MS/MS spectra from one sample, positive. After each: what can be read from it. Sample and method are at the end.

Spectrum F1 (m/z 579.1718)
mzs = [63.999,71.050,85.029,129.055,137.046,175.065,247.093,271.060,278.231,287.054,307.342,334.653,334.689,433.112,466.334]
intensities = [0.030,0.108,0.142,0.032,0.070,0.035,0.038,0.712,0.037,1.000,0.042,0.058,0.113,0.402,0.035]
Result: [M+H]+ of C27H30O14: Kaempferitrin, CC1OC(Oc2cc(O)c3c(=O)c(OC4OC(C)C(O)C(O)C4O)c(-c4ccc(O)cc4)oc3c2)C(O)C(O)C1O, or an isomer much like it. Class: Flavonoids. Confidence 0.90. Elutes at 4.5 min.
Chance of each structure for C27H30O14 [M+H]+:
Kaempferitrin, CC1OC(Oc2cc(O)c3c(=O)c(OC4OC(C)C(O)C(O)C4O)c(-c4ccc(O)cc4)oc3c2)C(O)C(O)C1O, p=0.06
Isorhoifolin, CC1OC(OCC2OC(Oc3cc(O)c4c(=O)cc(-c5ccc(O)cc5)oc4c3)C(O)C(O)C2O)C(O)C(O)C1O, p=0.04
Rhoifolin, CC1OC(OC2C(Oc3cc(O)c4c(=O)cc(-c5ccc(O)cc5)oc4c3)OC(CO)C(O)C2O)C(O)C(O)C1O, p=0.04
something else, p=0.86

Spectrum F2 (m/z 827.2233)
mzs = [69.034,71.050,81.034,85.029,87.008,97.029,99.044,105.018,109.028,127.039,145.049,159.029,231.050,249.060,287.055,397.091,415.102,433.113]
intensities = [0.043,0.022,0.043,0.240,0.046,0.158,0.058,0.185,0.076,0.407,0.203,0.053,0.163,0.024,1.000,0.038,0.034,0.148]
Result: Composition C36H43O22+; not identified further. Class: Flavonoids. Confidence 0.98. Elutes at 4.4 min.

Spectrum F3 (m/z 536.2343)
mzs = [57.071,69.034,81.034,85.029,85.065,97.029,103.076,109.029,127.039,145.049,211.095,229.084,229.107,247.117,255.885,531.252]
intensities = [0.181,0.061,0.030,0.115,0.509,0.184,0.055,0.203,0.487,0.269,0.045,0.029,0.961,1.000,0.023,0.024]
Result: Ion C23H38NO13+, likely [M+NH4]+ of C23H34O13; structure open. Class: Saccharolipids. Confidence 0.99. Elutes at 4.0 min.

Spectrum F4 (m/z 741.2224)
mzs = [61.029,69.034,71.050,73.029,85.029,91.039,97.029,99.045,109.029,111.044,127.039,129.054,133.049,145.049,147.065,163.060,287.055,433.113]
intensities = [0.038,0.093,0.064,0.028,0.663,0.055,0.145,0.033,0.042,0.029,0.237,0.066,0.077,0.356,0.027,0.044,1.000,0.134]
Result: Tentative: Grosvenorine (C33H40O19, [M+H]+), CC1OC(Oc2c(-c3ccc(O)cc3)oc3cc(OC4OC(C)C(O)C(O)C4OC4OC(CO)C(O)C(O)C4O)cc(O)c3c2=O)C(O)C(O)C1O, or a close isomer. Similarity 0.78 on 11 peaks. Elutes at 4.3 min.

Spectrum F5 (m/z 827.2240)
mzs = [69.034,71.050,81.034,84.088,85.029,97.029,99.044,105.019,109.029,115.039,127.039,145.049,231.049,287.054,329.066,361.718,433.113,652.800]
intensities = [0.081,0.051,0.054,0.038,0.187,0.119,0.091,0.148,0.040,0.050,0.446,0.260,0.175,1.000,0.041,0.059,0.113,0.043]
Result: Ion C36H43O22+, likely [M+H]+ of C36H42O22; structure open. Class: Flavonoids. Confidence 0.96. Elutes at 4.4 min.

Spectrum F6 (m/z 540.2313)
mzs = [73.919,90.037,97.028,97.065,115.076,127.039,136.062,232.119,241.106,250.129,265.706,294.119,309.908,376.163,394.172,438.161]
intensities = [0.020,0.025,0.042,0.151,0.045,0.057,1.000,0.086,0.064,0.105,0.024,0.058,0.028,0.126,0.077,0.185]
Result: Not annotated. Elutes at 4.8 min.

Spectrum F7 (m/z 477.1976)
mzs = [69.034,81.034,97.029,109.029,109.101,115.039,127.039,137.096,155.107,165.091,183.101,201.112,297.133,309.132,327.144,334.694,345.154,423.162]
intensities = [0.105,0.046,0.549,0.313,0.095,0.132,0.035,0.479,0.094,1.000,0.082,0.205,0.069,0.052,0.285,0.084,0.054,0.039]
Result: Composition C21H33O12+; not identified further. Confidence 0.98. Elutes at 4.8 min.

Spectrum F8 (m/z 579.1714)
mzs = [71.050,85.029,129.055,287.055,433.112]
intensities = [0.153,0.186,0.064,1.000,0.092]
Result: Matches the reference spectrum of Kaempferitrin. Formula C27H30O14, ion [M+H]+, structure CC1OC(Oc2cc(O)c3c(=O)c(OC4OC(C)C(O)C(O)C4O)c(-c4ccc(O)cc4)oc3c2)C(O)C(O)C1O. Regioisomers cannot be ruled out by MS2. Elutes at 4.4 min.

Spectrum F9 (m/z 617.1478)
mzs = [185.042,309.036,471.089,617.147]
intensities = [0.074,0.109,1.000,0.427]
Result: [M+Na]+ of C27H30O15: Kaempferol-3-O-glucoside-7-O-rhamnoside, CC1OC(Oc2cc(O)c3c(=O)c(OC4OC(CO)C(O)C(O)C4O)c(-c4ccc(O)cc4)oc3c2)C(O)C(O)C1O, or an isomer much like it. Confidence 0.95. Elutes at 4.1 min.
Chance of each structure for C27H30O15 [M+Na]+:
Kaempferol-3-O-glucoside-7-O-rhamnoside, CC1OC(Oc2cc(O)c3c(=O)c(OC4OC(CO)C(O)C(O)C4O)c(-c4ccc(O)cc4)oc3c2)C(O)C(O)C1O, p=0.31
kaempferol 3-O-rhamnoside-7-O-glucoside, CC1OC(Oc2c(-c3ccc(O)cc3)oc3cc(OC4OC(CO)C(O)C(O)C4O)cc(O)c3c2=O)C(O)C(O)C1O, p=0.11
CC1OC(Oc2cc(O)cc3oc(-c4ccc(O)cc4)c(OC4OC(CO)C(O)C(O)C4O)c(=O)c23)C(O)C(O)C1O, p=0.03
something else, p=0.55

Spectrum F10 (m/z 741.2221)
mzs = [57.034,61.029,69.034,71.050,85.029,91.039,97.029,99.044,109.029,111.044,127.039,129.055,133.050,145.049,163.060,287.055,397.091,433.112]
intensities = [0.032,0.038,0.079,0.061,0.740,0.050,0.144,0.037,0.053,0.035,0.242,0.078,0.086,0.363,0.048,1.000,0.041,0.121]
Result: Level 3: C33H40O19 | [M+H]+ | Grosvenorine or isomer | CC1OC(Oc2c(-c3ccc(O)cc3)oc3cc(OC4OC(C)C(O)C(O)C4OC4OC(CO)C(O)C(O)C4O)cc(O)c3c2=O)C(O)C(O)C1O. Class: Phenylpropanoids and polyketides / Flavonoids. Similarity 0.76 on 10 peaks. Elutes at 4.3 min.

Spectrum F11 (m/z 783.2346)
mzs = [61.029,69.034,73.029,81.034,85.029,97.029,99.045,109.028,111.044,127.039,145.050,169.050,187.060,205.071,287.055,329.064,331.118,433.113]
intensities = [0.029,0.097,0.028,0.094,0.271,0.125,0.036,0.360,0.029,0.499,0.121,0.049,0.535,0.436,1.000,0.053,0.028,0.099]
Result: Ion C35H43O20+, likely [M+H]+ of C35H42O20; structure open. Class: Flavonoids. Confidence 1.00. Elutes at 4.6 min.
Chance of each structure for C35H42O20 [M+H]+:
CC(=O)OCC1OC(OC2C(O)C(C)OC(Oc3c(-c4ccc(O)cc4)oc4cc(OC5OC(C)C(O)C(O)C5O)cc(O)c4c3=O)C2O)C(O)C(O)C1O (in silico), p=0.13
CC(=O)OCC1OC(Oc2c(-c3ccc(O)cc3)oc3cc(OC4OC(C)C(O)C(O)C4O)cc(O)c3c2=O)C(OC2OC(C)C(O)C(O)C2O)C(O)C1O, p=0.03
something else, p=0.84

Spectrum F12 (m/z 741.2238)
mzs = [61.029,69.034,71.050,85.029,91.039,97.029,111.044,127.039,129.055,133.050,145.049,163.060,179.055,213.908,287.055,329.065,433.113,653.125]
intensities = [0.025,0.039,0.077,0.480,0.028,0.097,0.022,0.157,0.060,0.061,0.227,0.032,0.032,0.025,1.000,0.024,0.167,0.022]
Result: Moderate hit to Grosvenorine, CC1OC(Oc2c(-c3ccc(O)cc3)oc3cc(OC4OC(C)C(O)C(O)C4OC4OC(CO)C(O)C(O)C4O)cc(O)c3c2=O)C(O)C(O)C1O; C33H40O19 as [M+H]+. The formula is firmer than the structure. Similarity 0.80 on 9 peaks. Elutes at 4.1 min.

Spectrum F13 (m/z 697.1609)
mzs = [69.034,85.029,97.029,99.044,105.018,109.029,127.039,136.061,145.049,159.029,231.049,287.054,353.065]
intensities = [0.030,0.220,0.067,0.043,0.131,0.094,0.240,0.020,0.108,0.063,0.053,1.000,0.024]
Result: Composition C30H33O19+; not identified further. Class: Flavonoids. Confidence 1.00. Elutes at 4.5 min.

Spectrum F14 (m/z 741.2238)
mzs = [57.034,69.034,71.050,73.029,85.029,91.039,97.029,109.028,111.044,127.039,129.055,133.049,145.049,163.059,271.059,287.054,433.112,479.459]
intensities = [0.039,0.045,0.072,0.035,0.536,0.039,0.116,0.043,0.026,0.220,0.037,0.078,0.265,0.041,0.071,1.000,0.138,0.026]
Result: C33H40O19, [M+H]+: Grosvenorine or an isomer (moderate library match). CC1OC(Oc2c(-c3ccc(O)cc3)oc3cc(OC4OC(C)C(O)C(O)C4OC4OC(CO)C(O)C(O)C4O)cc(O)c3c2=O)C(O)C(O)C1O The isomer Clitorin (CC1OC(OCC2OC(Oc3c(-c4ccc(O)cc4)oc4cc(O)cc(O)c4c3=O)C(OC3OC(C)C(O)C(O)C3O)C(O)C2O)C(O)C(O)C1O) fits about as well. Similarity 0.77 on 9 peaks. Elutes at 4.1 min.

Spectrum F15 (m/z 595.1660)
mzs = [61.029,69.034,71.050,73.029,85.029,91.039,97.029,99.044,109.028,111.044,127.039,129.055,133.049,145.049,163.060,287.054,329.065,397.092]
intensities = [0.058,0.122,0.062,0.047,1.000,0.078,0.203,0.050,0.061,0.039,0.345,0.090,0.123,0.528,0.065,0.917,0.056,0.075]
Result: Tentative: Kaempferol-3-O-glucosyl(1-2)rhamnoside (C27H30O15, [M+H]+), CC1OC(Oc2c(-c3ccc(O)cc3)oc3cc(O)cc(O)c3c2=O)C(OC2OC(CO)C(O)C(O)C2O)C(O)C1O, or a close isomer. The isomer Kaempferol-7-O-neohesperidoside (CC1OC(OC2C(Oc3c(-c4ccc(O)cc4)oc4cc(O)cc(O)c4c3=O)OC(CO)C(O)C2O)C(O)C(O)C1O) fits about as well. Elutes at 4.9 min.

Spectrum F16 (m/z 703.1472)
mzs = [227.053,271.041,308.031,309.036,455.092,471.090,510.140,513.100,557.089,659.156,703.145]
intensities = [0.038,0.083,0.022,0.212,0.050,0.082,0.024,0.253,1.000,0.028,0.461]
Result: Ion C30H32NaO18+, likely [M+Na]+ of C30H32O18; structure open. Class: Flavonoids. Confidence 0.99. Elutes at 4.3 min.
Chance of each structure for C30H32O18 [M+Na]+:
CC1OC(Oc2cc(O)c3c(=O)c(OC4OC(COC(=O)CC(=O)O)C(O)C(O)C4O)c(-c4ccc(O)cc4)oc3c2)C(O)C(O)C1O (in silico), p=0.09
CC1OC(Oc2c(-c3ccc(O)cc3)oc3cc(OC4OC(COC(=O)CC(=O)O)C(O)C(O)C4O)cc(O)c3c2=O)C(O)C(O)C1O (in silico), p=0.06
something else, p=0.85

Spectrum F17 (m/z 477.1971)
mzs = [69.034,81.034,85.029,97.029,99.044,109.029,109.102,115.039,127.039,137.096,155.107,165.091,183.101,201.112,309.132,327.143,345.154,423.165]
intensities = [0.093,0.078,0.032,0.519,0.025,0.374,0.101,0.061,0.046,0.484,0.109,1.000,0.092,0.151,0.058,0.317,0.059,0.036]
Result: Composition C21H33O12+; not identified further. Confidence 0.98. Elutes at 4.6 min.

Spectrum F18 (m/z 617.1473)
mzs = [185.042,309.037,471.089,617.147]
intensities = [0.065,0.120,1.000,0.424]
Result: [M+Na]+ of C27H30O15: Kaempferol-3-O-glucoside-7-O-rhamnoside, CC1OC(Oc2cc(O)c3c(=O)c(OC4OC(CO)C(O)C(O)C4O)c(-c4ccc(O)cc4)oc3c2)C(O)C(O)C1O, or an isomer much like it. Class: Flavonoids. Confidence 0.95. Elutes at 4.1 min.
Chance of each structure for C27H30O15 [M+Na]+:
Kaempferol-3-O-glucoside-7-O-rhamnoside, CC1OC(Oc2cc(O)c3c(=O)c(OC4OC(CO)C(O)C(O)C4O)c(-c4ccc(O)cc4)oc3c2)C(O)C(O)C1O, p=0.31
kaempferol 3-O-rhamnoside-7-O-glucoside, CC1OC(Oc2c(-c3ccc(O)cc3)oc3cc(OC4OC(CO)C(O)C(O)C4O)cc(O)c3c2=O)C(O)C(O)C1O, p=0.11
CC1OC(Oc2cc(O)cc3oc(-c4ccc(O)cc4)c(OC4OC(CO)C(O)C(O)C4O)c(=O)c23)C(O)C(O)C1O, p=0.03
something else, p=0.55

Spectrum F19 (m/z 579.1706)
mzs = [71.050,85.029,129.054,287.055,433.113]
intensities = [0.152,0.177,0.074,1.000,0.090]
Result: Kaempferitrin, C27H30O14, [M+H]+, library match (level 2). SMILES O(c1cc(O)c2c(=O)c(OC3OC(C)C(O)C(O)C3O)c(-c3ccc(O)cc3)oc2c1)C1OC(C)C(O)C(O)C1O A positional isomer or stereoisomer could give the same spectrum. Class: Flavonoids. Elutes at 4.4 min.

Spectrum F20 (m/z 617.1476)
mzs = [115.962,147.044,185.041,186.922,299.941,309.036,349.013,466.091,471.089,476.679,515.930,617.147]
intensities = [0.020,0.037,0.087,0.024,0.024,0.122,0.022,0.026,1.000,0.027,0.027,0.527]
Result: [M+Na]+ of C27H30O15: Kaempferol-3-O-glucoside-7-O-rhamnoside, CC1OC(Oc2cc(O)c3c(=O)c(OC4OC(CO)C(O)C(O)C4O)c(-c4ccc(O)cc4)oc3c2)C(O)C(O)C1O, or an isomer much like it. Class: Flavonoids. Confidence 0.94. Elutes at 4.2 min.
Chance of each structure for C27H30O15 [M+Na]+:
Kaempferol-3-O-glucoside-7-O-rhamnoside, CC1OC(Oc2cc(O)c3c(=O)c(OC4OC(CO)C(O)C(O)C4O)c(-c4ccc(O)cc4)oc3c2)C(O)C(O)C1O, p=0.31
kaempferol 3-O-rhamnoside-7-O-glucoside, CC1OC(Oc2c(-c3ccc(O)cc3)oc3cc(OC4OC(CO)C(O)C(O)C4O)cc(O)c3c2=O)C(O)C(O)C1O, p=0.11
CC1OC(Oc2cc(O)cc3oc(-c4ccc(O)cc4)c(OC4OC(CO)C(O)C(O)C4O)c(=O)c23)C(O)C(O)C1O, p=0.03
something else, p=0.55

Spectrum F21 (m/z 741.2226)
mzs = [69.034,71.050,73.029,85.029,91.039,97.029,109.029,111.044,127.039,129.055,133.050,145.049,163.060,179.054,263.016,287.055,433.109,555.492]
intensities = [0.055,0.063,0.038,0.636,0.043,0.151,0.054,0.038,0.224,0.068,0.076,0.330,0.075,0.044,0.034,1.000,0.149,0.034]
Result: Level 3: C33H40O19 | [M+H]+ | Grosvenorine or isomer | CC1OC(Oc2c(-c3ccc(O)cc3)oc3cc(OC4OC(C)C(O)C(O)C4OC4OC(CO)C(O)C(O)C4O)cc(O)c3c2=O)C(O)C(O)C1O. Class: Phenylpropanoids and polyketides > Flavonoids. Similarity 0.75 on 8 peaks. Elutes at 4.3 min.

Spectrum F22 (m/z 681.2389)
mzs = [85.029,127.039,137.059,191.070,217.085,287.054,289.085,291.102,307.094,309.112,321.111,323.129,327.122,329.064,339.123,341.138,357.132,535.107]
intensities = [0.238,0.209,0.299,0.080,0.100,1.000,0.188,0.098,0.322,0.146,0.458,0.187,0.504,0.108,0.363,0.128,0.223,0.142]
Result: Composition C32H41O16+; not identified further. Confidence 1.00. Elutes at 4.7 min.

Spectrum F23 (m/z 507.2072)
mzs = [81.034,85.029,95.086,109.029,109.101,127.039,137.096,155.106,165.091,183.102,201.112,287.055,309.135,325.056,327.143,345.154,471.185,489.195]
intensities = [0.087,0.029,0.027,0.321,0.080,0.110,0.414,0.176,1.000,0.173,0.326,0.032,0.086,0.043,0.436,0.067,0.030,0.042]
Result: Composition C22H35O13+; not identified further. Confidence 0.99. Elutes at 4.3 min.

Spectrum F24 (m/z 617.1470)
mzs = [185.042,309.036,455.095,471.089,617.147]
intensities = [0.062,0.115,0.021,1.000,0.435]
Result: [M+Na]+ of C27H30O15: Kaempferol-3-O-glucoside-7-O-rhamnoside, CC1OC(Oc2cc(O)c3c(=O)c(OC4OC(CO)C(O)C(O)C4O)c(-c4ccc(O)cc4)oc3c2)C(O)C(O)C1O, or an isomer much like it. Class: Flavonoids. Confidence 0.95. Elutes at 4.1 min.
Chance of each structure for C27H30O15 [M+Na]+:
Kaempferol-3-O-glucoside-7-O-rhamnoside, CC1OC(Oc2cc(O)c3c(=O)c(OC4OC(CO)C(O)C(O)C4O)c(-c4ccc(O)cc4)oc3c2)C(O)C(O)C1O, p=0.31
kaempferol 3-O-rhamnoside-7-O-glucoside, CC1OC(Oc2c(-c3ccc(O)cc3)oc3cc(OC4OC(CO)C(O)C(O)C4O)cc(O)c3c2=O)C(O)C(O)C1O, p=0.11
CC1OC(Oc2cc(O)cc3oc(-c4ccc(O)cc4)c(OC4OC(CO)C(O)C(O)C4O)c(=O)c23)C(O)C(O)C1O, p=0.03
something else, p=0.55

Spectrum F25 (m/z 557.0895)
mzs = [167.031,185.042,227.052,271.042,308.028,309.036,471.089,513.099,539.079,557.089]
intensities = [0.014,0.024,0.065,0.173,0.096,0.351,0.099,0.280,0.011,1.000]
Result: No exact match. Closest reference: Quercetin 3-O-malonylglucoside, O=C(O)CC(=O)OCC1OC(Oc2c(-c3ccc(O)c(O)c3)oc3cc(O)cc(O)c3c2=O)C(O)C(O)C1O ([M+Na]+ 573.0851), shifted by -15.9949 (-O). 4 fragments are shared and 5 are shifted. Formula C24H22O14, [M+Na]+. Treat the relationship as a lead only. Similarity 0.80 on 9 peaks. Elutes at 5.0 min.

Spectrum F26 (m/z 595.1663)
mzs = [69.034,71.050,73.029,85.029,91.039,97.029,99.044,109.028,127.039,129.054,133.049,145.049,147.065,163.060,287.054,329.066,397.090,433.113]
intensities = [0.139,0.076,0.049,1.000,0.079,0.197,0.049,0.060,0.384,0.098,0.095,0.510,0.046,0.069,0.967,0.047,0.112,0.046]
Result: Formula C27H30O15, ion [M+H]+. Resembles Kaempferol-3-O-glucosyl(1-2)rhamnoside (CC1OC(Oc2c(-c3ccc(O)cc3)oc3cc(O)cc(O)c3c2=O)C(OC2OC(CO)C(O)C(O)C2O)C(O)C1O) but not peak for peak; possibly an isomer. Compound class: Phenylpropanoids and polyketides > Flavonoids. Elutes at 4.9 min.

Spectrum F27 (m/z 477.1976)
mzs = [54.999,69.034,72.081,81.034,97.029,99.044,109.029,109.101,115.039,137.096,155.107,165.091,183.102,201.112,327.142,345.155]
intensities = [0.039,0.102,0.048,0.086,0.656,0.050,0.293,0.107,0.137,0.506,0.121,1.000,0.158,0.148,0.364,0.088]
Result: Composition C21H33O12+; not identified further. Confidence 0.98. Elutes at 4.8 min.

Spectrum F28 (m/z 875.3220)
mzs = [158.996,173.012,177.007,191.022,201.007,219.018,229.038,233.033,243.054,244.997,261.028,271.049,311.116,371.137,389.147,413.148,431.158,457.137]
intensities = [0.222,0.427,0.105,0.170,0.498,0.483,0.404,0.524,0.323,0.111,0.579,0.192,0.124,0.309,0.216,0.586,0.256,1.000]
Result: Unknown. Elutes at 5.0 min.

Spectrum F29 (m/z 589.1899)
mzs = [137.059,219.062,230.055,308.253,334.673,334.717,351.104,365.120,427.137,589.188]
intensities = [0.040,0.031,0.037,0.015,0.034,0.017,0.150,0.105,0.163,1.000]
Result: Ion C27H34NaO13+, likely [M+Na]+ of C27H34O13; structure open. Confidence 0.98. Elutes at 4.5 min.

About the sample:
Source: Eryngium yuccifolium
MS platform: Orbitrap Fusion
Setting: botanical garden, adult live plants
Material: flower
Study: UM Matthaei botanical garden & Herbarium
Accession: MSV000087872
